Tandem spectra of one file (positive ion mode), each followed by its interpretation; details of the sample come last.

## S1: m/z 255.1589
57.0703 8 C4H9+
95.0855 5 C7H11+
109.1013 18 C8H13+
111.0803 3
125.0962 4 C8H13O+
135.0806 3
135.1171 2
137.0964 6 C9H13O+
139.0756 14 C8H11O2+
149.1326 10 C11H17+
151.1482 11 C11H19+
153.0911 3
167.1431 8 C11H19O+
191.1433 3
193.1590 3
195.1383 100 C12H19O2+
196.1416 12
255.1589 8 C14H23O4+ (precursor)
Assignment: The ion is C14H23O4+. (p = 0.99). It comes off at 4.2 min.

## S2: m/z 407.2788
109.1012 10 C8H13+
145.1013 12 C11H13+
147.1169 14 C11H15+
197.1327 14 C15H17+
199.1482 11 C15H19+
213.1637 21 C16H21+
243.1377 60
244.1412 11
245.1536 10 C16H21O2+
271.1691 13
307.2416 51 C23H31+
308.2449 15
335.2366 29 C24H31O+
336.2399 10
353.2470 100 C24H33O2+
354.2505 27
371.2577 25 C24H35O3+
389.2681 12 C24H37O4+
Assignment: [M+H]+ of 3-alpha-7-beta-12-keto (C24H38O5); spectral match. CC(CCC(=O)O)C1CCC2C3C(O)CC4CC(O)CCC4(C)C3CC(=O)C12C. Belongs to Steroids and steroid derivatives. It comes off at 4.0 min.

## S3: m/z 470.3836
81.0700 22 C6H9+
95.0855 14 C7H11+
109.1012 33 C8H13+
133.1013 14 C10H13+
145.1013 34 C11H13+
159.1168 22 C12H15+
161.1325 14 C12H17+
213.1640 16 C16H21+
241.1951 12 C18H25+
253.1951 24 C19H25+
255.2101 18 C19H27+
363.3048 14
381.3148 92 C27H41O+
382.3188 23
399.3256 100 C27H43O2+
400.3288 38
417.3360 43 C27H45O3+
418.3396 18
Assignment: Likely formula C27H48O5 ([M+NH4]+, ion C27H52NO5+). Likely class: Steroids and steroid derivatives. (p = 0.99). It comes off at 4.4 min.
Candidates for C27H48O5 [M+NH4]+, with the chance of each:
  5beta-Bufol, CC(CCCC(C)(O)CO)C1CCC2C3C(O)CC4CC(O)CCC4(C)C3CC(O)C12C, p=14%
  5b-Cholestane-3a,7a,12a,24,25-pentol, CC(CCC(O)C(C)(C)O)C1CCC2C3C(O)CC4CC(O)CCC4(C)C3CC(O)C12C, p=8%
  5b-Cholestane-3a,7a,12a,23R,25-pentol, CC(CC(O)CC(C)(C)O)C1CCC2C3C(O)CC4CC(O)CCC4(C)C3CC(O)C12C, p=5%
  5beta-cholestane-3alpha,7alpha,12alpha,24,26-pentol, CC(CO)C(O)CCC(C)C1CCC2C3C(O)CC4CC(O)CCC4(C)C3CC(O)C12C, p=4%
  not listed, p=69%

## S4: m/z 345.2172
80.9480 10
90.9768 10
91.8893 10
146.0601 26 C9H8NO+
147.0554 31 C8H7N2O+
161.0709 6 C9H9N2O+
162.0549 5 C9H8NO2+
205.0609 7 C10H9N2O3+
206.0690 14 C10H10N2O3+•
207.0768 8 C10H11N2O3+
216.0659 6 C12H10NO3+
219.0767 12 C11H11N2O3+
278.8926 5
284.2006 32 C19H26NO+
285.1954 100 C18H25N2O+
286.1997 21
326.3060 7
345.2173 91 C20H29N2O3+ (precursor)
Assignment: Likely formula C20H28N2O3 ([M+H]+, ion C20H29N2O3+). (p = 0.83). It comes off at 4.4 min.

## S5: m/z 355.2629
81.0700 14 C6H9+
93.0698 11 C7H9+
95.0854 14 C7H11+
105.0699 15 C8H9+
107.0855 18 C8H11+
119.0856 16 C9H11+
121.1012 10 C9H13+
131.0857 9 C10H11+
133.1013 16 C10H13+
145.1013 19 C11H13+
147.1169 16 C11H15+
159.1167 20 C12H15+
161.1323 10 C12H17+
199.1484 14 C15H19+
213.1638 19 C16H21+
227.1792 10 C17H23+
245.1534 9 C16H21O2+
355.2628 100 C24H35O2+ (precursor)
Assignment: The ion is C24H35O2+. Likely class: Steroids and steroid derivatives. Possibly formed in the source. (p = 1.00). It comes off at 4.3 min.

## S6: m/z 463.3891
83.0492 10 C5H7O+
84.0808 23 C5H10N+
86.0964 25 C5H12N+
91.8895 5
126.0914 10 C7H12NO+
128.1071 31 C7H14NO+
132.9055 3
145.1335 10 C7H17N2O+
171.1492 6 C9H19N2O+
185.8346 3
187.1442 32 C9H19N2O2+
309.8070 3
363.3363 7 C23H43N2O+
387.3353 4
403.3680 10 C26H47N2O+
405.3474 24 C25H45N2O2+
406.3493 7
463.3888 100 C28H51N2O3+ (precursor)
Assignment: The ion is C28H51N2O3+. (p = 0.96). It comes off at 4.5 min.

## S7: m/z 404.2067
69.0337 13 C4H5O+
81.0336 2
83.0492 4
85.0284 3
93.0698 7 C7H9+
105.0699 100 C8H9+
106.0732 9
111.0441 4
119.0492 3
121.0649 45 C8H9O+
122.0682 4
129.0547 6 C6H9O3+
147.0653 6 C6H11O4+
Assignment: Likely formula C22H26O6 ([M+NH4]+, ion C22H30NO6+). (p = 0.98). It comes off at 4.4 min.
Candidates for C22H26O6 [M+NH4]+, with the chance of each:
  Cc1ccc(C2OC3COC(c4ccc(C)cc4)OC3C(C(O)CO)O2)cc1, p=47%
  Cc1ccc(C2OCC(C(O)C(O)C3COC(c4ccc(C)cc4)O3)O2)cc1, p=9%
  Cc1ccccc1C1OC2COC(c3ccccc3C)OC2C(C(O)CO)O1, p=4%
  Cc1ccc(C2OCC(C3OC(c4ccc(C)cc4)OC3C(O)CO)O2)cc1, p=3%
  not listed, p=37%

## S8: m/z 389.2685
57.0703 10 C4H9+
71.0858 19 C5H11+
107.0854 5 C8H11+
147.1169 6 C11H15+
149.0233 100 C8H5O3+
161.1322 4 C12H17+
167.0336 11 C8H7O4+
227.1429 6 C16H19O+
243.1377 14 C16H19O2+
245.1534 5 C16H21O2+
271.1691 4 C18H23O2+
307.2414 11 C23H31+
309.2572 6 C23H33+
335.2366 10 C24H31O+
353.2473 15 C24H33O2+
354.2511 6
355.2632 9
371.2580 6 C24H35O3+
Assignment: The ion is C24H37O4+. Likely class: Steroids and steroid derivatives. (p = 1.00). It comes off at 4.1 min.

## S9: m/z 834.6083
159.1167 3
213.1638 3
227.1427 2
245.1534 4 C16H21O2+
319.2419 4 C24H31+
337.2521 7 C24H33O+
355.2627 100 C24H35O2+
356.2661 27
373.2733 57 C24H37O3+
374.2766 15
391.2840 3
425.1566 2
426.3209 11 C24H44NO5+
427.3247 3
Assignment: The ion is C48H84NO10+. (p = 0.95). It comes off at 4.3 min.

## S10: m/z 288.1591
69.0701 6 C5H9+
84.0808 6 C5H10N+
86.0964 4 C5H12N+
90.9766 28
112.0756 6 C6H10NO+
113.0594 2
121.1014 2
137.0600 21 C8H9O2+
141.0914 3
143.0493 4
149.1326 3
171.0441 4
180.1751 3
203.0705 100 C12H11O3+
204.0740 15
220.9341 9
226.1799 15
288.1591 75 C17H22NO3+ (precursor)
Assignment: The ion is C17H22NO3+. (p = 0.99). It comes off at 4.1 min.

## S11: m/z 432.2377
69.0338 8 C4H5O+
81.0337 3
89.0597 3
91.8883 4
93.0698 4
95.0604 3
97.0647 4
105.0699 100 C8H9+
106.0733 8
111.0438 3
115.0754 3
119.0493 11 C8H7O+
121.0649 28 C8H9O+
189.8725 3
310.2229 3
325.7811 3
390.4047 4
394.3027 3
Assignment: Likely formula C24H30O6 ([M+NH4]+, ion C24H34NO6+). (p = 0.95). It comes off at 4.3 min.

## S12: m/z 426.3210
107.0855 3 C8H11+
119.0856 3 C9H11+
145.1012 4 C11H13+
147.1169 4 C11H15+
159.1167 5 C12H15+
161.1323 3 C12H17+
199.1484 4 C15H19+
209.1326 3 C16H17+
213.1638 7 C16H21+
227.1428 4 C16H19O+
227.1793 3 C17H23+
245.1533 6
319.2417 6
337.2522 8 C24H33O+
355.2628 100 C24H35O2+
356.2662 29
373.2733 30 C24H37O3+
374.2766 9
Assignment: [M+NH4]+ of cholic acid (C24H40O5); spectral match. CC(CCC(=O)O)C1CCC2C3C(O)CC4CC(O)CCC4(C)C3CC(O)C12C. Compound class: Steroids and steroid derivatives. It comes off at 4.3 min.

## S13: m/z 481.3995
83.0492 14 C5H7O+
84.0808 34 C5H10N+
86.0964 25 C5H12N+
126.0914 28 C7H12NO+
128.1071 47 C7H14NO+
145.1336 17 C7H17N2O+
187.1442 54 C9H19N2O2+
188.1476 6
363.3366 23 C23H43N2O+
364.3400 6
387.3364 6 C25H43N2O+
403.3682 14 C26H47N2O+
405.3473 42 C25H45N2O2+
406.3506 12
445.3781 7 C28H49N2O2+
463.3889 100 C28H51N2O3+
464.3922 36
481.3995 28 C28H53N2O4+ (precursor)
Assignment: Likely formula C28H52N2O4 ([M+H]+, ion C28H53N2O4+). (p = 0.84). It comes off at 4.3 min.

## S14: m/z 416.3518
69.0337 2
70.0653 3 C4H8N+
95.0854 2
97.0647 2
105.0698 3
114.0913 3 C6H12NO+
124.1121 2 C8H14N+
126.1279 3 C8H16N+
147.0653 2
159.1166 2 C12H15+
161.1323 12 C12H17+
216.1052 3
255.2104 9 C19H27+
256.2137 2
273.2211 8 C19H29O+
398.3411 10 C27H44NO+
399.3457 4
416.3519 100 C27H46NO2+ (precursor)
Assignment: Tentative: Tomatidine (C27H45NO2, [M+H]+), CC1CCC2(NC1)OC1CC3C4CCC5CC(O)CCC5(C)C4CCC3(C)C1C2C, or a close isomer. Compound class: Lipids and lipid-like molecules > Steroids and steroid derivatives. It comes off at 4.0 min.

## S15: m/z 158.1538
55.9348 2
57.0703 9 C4H9+
72.0810 1
78.9972 1
90.9766 2
97.0076 4
98.0964 1
102.0913 36 C5H12NO+
103.0946 2
106.9919 8
113.9638 2
116.1070 1
125.0026 8
128.9510 2
131.9744 1
135.9457 1
158.1539 100 C9H20NO+ (precursor)
Assignment: The ion is C9H20NO+. (p = 1.00). It comes off at 4.1 min.

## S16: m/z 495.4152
83.0492 16 C5H7O+
84.0808 55 C5H10N+
86.0601 9 C4H8NO+
86.0964 52 C5H12N+
128.1071 14 C7H14NO+
140.1071 15 C8H14NO+
142.1228 48 C8H16NO+
159.1491 17 C8H19N2O+
201.1600 45 C10H21N2O2+
304.2993 10 C21H38N+
377.3525 19 C24H45N2O+
401.3521 10 C26H45N2O+
417.3829 12 C27H49N2O+
419.3627 37 C26H47N2O2+
420.3669 12
477.4046 100 C29H53N2O3+
478.4084 40
495.4150 30 C29H55N2O4+ (precursor)
Assignment: Likely formula C29H54N2O4 ([M+H]+, ion C29H55N2O4+). (p = 0.77). It comes off at 4.4 min.

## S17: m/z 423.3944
60.0448 3
69.0702 3
84.0808 90 C5H10N+
85.0842 4
86.0965 92 C5H12N+
87.0998 5
90.9765 5
103.1230 32 C5H15N2+
127.1231 8 C7H15N2+
128.1071 100 C7H14NO+
129.1104 8
145.1337 41 C7H17N2O+
146.1369 3
220.9346 3
303.2682 2
405.3837 3
423.3939 11 C26H51N2O2+ (precursor)
Assignment: Tentative composition C26H51N2O2+. (p = 0.72). It comes off at 4.4 min.

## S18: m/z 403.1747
57.0339 3
69.0337 17 C4H5O+
81.0336 6 C5H5O+
83.0492 7 C5H7O+
85.0285 2
90.9766 4
93.0699 6 C7H9+
95.0491 3
105.0699 86 C8H9+
111.0441 6 C6H7O2+
113.0598 3
119.0493 100 C8H7O+
120.0525 10
121.0649 41 C8H9O+
129.0548 10 C6H9O3+
137.0599 4
147.0652 10 C6H11O4+
265.1068 4 C14H17O5+
Assignment: Likely formula C22H26O7 ([M+H]+, ion C22H27O7+). (p = 0.78). It comes off at 4.2 min.
Candidates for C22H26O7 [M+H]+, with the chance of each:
  Cc1ccc(C2OC3COC(c4ccc(CO)cc4)OC3C(C(O)CO)O2)cc1 (in silico), p=15%
  not listed, p=85%

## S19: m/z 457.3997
83.0492 9 C5H7O+
84.0808 20 C5H10N+
86.0964 29 C5H12N+
126.0918 18 C7H12NO+
128.1071 45 C7H14NO+
145.1337 11 C7H17N2O+
187.1445 46 C9H19N2O2+
254.2483 5 C16H32NO+
339.3373 20 C21H43N2O+
340.3403 6
353.3526 6 C22H45N2O+
363.3364 15 C23H43N2O+
379.3672 15 C24H47N2O+
381.3468 38 C23H45N2O2+
382.3513 9
439.3892 100 C26H51N2O3+
440.3922 28
457.3993 38 C26H53N2O4+ (precursor)
Assignment: Likely formula C26H52N2O4 ([M+H]+, ion C26H53N2O4+). (p = 0.96). It comes off at 4.4 min.

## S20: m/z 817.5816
81.0699 2
107.0855 3
145.1013 3
147.1169 3
159.1167 4
209.1326 4
213.1638 6 C16H21+
227.1428 4
227.1792 3
241.1949 3
245.1535 5 C16H21O2+
247.1693 2
319.2418 5 C24H31+
337.2525 6 C24H33O+
355.2628 100 C24H35O2+
356.2662 25
373.2733 39 C24H37O3+
374.2768 10
Assignment: The ion is C48H81O10+. Likely class: Steroids and steroid derivatives. (p = 1.00). It comes off at 4.3 min.
Candidates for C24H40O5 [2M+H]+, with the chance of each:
  cholic acid, CC(CCC(=O)O)C1CCC2C3C(O)CC4CC(O)CCC4(C)C3CC(O)C12C, p=30%
  not listed, p=70%

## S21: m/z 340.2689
69.0701 7 C5H9+
83.0855 4 C6H11+
85.1012 37 C6H13+
89.0596 100 C4H9O2+
90.9766 13
117.0911 4 C6H13O2+
123.0805 4 C8H11O+
129.1275 7 C8H17O+
133.0861 53 C6H13O3+
134.0896 4
151.0965 7 C6H15O4+
173.1535 18 C10H21O2+
177.1121 9 C8H17O4+
217.1797 5
239.1487 16 C10H23O6+
263.2920 3
323.2425 47 C16H35O6+
324.2463 6
Assignment: Likely formula C16H34O6 ([M+NH4]+, ion C16H38NO6+). Likely class: Organooxygen compounds. (p = 0.97). It comes off at 4.1 min.
Candidates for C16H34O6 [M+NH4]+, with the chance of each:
  2-[2-[2-[2-(2-hexoxyethoxy)ethoxy]ethoxy]ethoxy]ethanol, CCCCCCOCCOCCOCCOCCOCCO, p=30%
  CC(C)CCCOCCOCCOCCOCCOCCO, p=12%
  CCC(C)CCOCCOCCOCCOCCOCCO, p=11%
  not listed, p=47%

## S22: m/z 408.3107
72.0810 51
107.0857 7 C8H11+
114.0914 35
131.1180 8
145.1017 7 C11H13+
147.1174 6 C11H15+
159.1171 6 C12H15+
209.1331 5 C16H17+
213.1638 8 C16H21+
227.1432 5
245.1537 9
319.2426 8 C24H31+
337.2525 8 C24H33O+
355.2629 100 C24H35O2+
356.2664 28
373.2733 23 C24H37O3+
374.2767 9
408.3106 6 C24H42NO4+ (precursor)
Assignment: The ion is C24H42NO4+. Likely class: Steroids and steroid derivatives. (p = 1.00). It comes off at 4.3 min.

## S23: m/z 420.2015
69.0338 10 C4H5O+
83.0492 2
84.0807 2
105.0699 4
111.0440 3
119.0492 100 C8H7O+
120.0526 10
129.0547 8 C6H9O3+
137.0600 9 C8H9O2+
147.0653 14 C6H11O4+
265.1068 20 C14H17O5+
266.1101 4
283.1173 12 C14H19O6+
Assignment: Likely formula C22H26O7 ([M+NH4]+, ion C22H30NO7+). Likely class: Benzene and substituted derivatives. (p = 0.98). It comes off at 4.4 min.

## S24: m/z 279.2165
57.0703 5 C4H9+
69.0701 8
73.0650 5 C4H9O+
80.9479 4
85.1012 50 C6H13+
89.0597 100 C4H9O2+
90.0631 3
90.9766 3
95.0855 2
107.0704 3 C4H11O3+
123.0805 2
133.0862 28 C6H13O3+
149.0234 7
151.0965 3 C6H15O4+
173.1537 4 C10H21O2+
195.1232 8 C8H19O5+
234.9610 2
279.2169 9 C14H31O5+ (precursor)
Assignment: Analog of Tetraethyleneglycol monobutyl ether (CCCCOCCOCCOCCOCCO); mass difference +28.0313, +C2H4. Likely C14H30O5, observed as [M+H]+. The formula is firmer than the structure. It comes off at 4.0 min.

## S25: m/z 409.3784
60.0448 12 C2H6NO+
70.0654 3
72.0810 100 C4H10N+
73.0844 5
89.1073 9 C4H13N2+
90.9766 3
91.8892 3
114.0914 71 C6H12NO+
115.0948 6
123.0803 2
131.1181 15 C6H15N2O+
355.2637 12
356.2662 5
409.3786 10 C25H49N2O2+ (precursor)
Assignment: The ion is C25H49N2O2+. (p = 0.98). It comes off at 4.3 min.

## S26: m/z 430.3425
67.0546 3 C5H7+
79.0545 3 C6H7+
81.0449 3 C4H5N2+
81.0701 4 C6H9+
83.0606 5 C4H7N2+
85.0285 9 C4H5O2+
90.9766 9
95.0603 35 C5H7N2+
95.0855 4 C7H11+
112.0869 48 C5H10N3+
121.1013 5 C9H13+
135.1169 3 C10H15+
158.9638 8
226.9515 13
265.7404 3
330.2904 4 C21H36N3+
413.3151 7 C26H41N2O2+
430.3423 100 C26H44N3O2+ (precursor)
Assignment: The ion is C26H44N3O2+. (p = 0.98). It comes off at 4.0 min.

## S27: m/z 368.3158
74.0602 42 C3H8NO+
81.0699 3
84.0807 3
93.0700 3
95.0854 5 C7H11+
105.0698 12 C8H9+
119.0491 3
121.1012 4
144.1017 4
175.8179 3
197.8035 3
219.9811 3
250.2529 5 C17H32N+
292.2635 3
316.8415 3
350.3052 100 C22H40NO2+
351.3087 29
368.3159 32 C22H42NO3+ (precursor)
Assignment: Likely formula C22H41NO3 ([M+H]+, ion C22H42NO3+). (p = 0.70). It comes off at 4.4 min.

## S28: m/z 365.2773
90.9764 3
126.0527 69 C4H9NNaO2+
127.0561 2
240.2319 37 C15H30NO+
241.2351 5
255.1328 2
262.2140 50 C15H29NNaO+
263.2177 7
299.1229 7
307.2718 59 C17H36N2NaO+
308.2751 13
365.2771 100 C19H38N2NaO3+ (precursor)
Assignment: Lauramidopropyl betaine, CCCCCCCCCCCC(=O)NCCC[N+](C)(C)CC(=O)[O-] or a close isomer (C19H38N2O3, [M+Na]+). Likely class: Carboxylic acids and derivatives. (p = 0.92). It comes off at 4.2 min.
Candidates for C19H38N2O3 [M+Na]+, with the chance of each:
  Lauramidopropyl betaine, CCCCCCCCCCCC(=O)NCCC[N+](C)(C)CC(=O)[O-], p=92%
  not listed, p=8%

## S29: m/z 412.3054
72.0447 20 C3H6NO+
76.0395 10 C2H6NO2+
81.0701 13 C6H9+
90.9765 9
91.8887 8
95.0854 9 C7H11+
105.0700 67 C8H9+
107.0855 11 C8H11+
111.0967 8
118.0499 100 C4H8NO3+
121.1015 10 C9H13+
147.1171 8 C11H15+
160.8795 8
175.9439 7
321.2574 11
339.2695 11
394.2959 62 C23H40NO4+
395.2981 23
Assignment: The ion is C23H42NO5+. (p = 0.97). It comes off at 4.4 min.
Candidates, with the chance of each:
  Gemeprost, CCCCC(C)(C)C(O)C=CC1C(O)CC(=O)C1CCCCC=CC(=O)OC as [M+NH4]+, p=22%
  CC(COCO)C(C)C(O)C1C(C)CCC2C3CCC(O)C(CN)C3C(=O)CC21 as [M+H]+, p=3%
  not listed, p=75%

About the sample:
Species: Homo sapiens
MS platform: Q Exactive
Preparation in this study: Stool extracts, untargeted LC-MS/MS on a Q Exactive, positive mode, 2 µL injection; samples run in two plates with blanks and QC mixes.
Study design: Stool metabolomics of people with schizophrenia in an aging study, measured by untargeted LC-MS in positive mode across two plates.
Sample metadata: material: stool; clinical group: schizophrenia; method: positive mode, Q Exactive
Data set: Schizophrenia and aging study
